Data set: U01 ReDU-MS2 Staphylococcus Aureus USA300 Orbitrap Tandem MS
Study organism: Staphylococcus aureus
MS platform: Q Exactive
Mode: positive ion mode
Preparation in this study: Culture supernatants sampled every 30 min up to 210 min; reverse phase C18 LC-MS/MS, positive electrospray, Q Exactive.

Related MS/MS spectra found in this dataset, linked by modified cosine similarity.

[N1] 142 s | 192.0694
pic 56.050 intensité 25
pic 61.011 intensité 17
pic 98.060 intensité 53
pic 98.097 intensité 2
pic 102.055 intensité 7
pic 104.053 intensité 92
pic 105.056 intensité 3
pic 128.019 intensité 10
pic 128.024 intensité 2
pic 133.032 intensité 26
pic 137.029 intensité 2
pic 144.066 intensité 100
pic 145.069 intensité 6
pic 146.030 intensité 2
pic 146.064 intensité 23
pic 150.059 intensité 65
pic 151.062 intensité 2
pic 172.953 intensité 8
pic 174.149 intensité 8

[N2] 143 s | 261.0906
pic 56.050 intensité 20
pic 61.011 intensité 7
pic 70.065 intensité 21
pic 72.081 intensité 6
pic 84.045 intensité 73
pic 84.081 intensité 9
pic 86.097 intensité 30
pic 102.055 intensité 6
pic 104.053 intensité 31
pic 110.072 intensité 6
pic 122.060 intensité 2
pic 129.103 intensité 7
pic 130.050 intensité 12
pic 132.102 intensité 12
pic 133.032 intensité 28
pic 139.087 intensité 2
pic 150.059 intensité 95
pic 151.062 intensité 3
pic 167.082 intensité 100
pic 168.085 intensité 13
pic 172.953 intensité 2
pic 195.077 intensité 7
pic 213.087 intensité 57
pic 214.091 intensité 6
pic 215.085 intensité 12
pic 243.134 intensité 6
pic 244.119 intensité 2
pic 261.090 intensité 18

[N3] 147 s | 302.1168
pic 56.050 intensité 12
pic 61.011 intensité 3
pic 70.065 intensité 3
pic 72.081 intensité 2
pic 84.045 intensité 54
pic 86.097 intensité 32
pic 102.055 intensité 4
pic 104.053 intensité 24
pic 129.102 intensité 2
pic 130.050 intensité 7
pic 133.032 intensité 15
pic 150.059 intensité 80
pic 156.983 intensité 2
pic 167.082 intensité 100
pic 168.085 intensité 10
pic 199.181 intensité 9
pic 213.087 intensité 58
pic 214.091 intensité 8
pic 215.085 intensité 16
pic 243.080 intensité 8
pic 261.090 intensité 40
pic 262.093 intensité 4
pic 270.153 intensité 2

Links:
N2 to N3: +41.026, +C2H3N
N1 to N2: +69.021, +C3H3NO

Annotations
N2: [M+H]+ of PyroGlu-Met (C10H16N2O4S); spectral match. CSCCC(NC(=O)C1CCC(=O)N1)C(=O)O
N3: Ion formula C12H20N3O4S+; adduct and structure open. This ion alone may not settle the call.
N1: [M+H]+, C7H13NO3S, CSCCC(NC(C)=O)C(=O)O, N-acetyl-dl-methionine [level 2] Ambiguous: CCCC(=O)NC(CS)C(=O)O fits too. Compound class: Organic acids and derivatives / Carboxylic acids and derivatives.
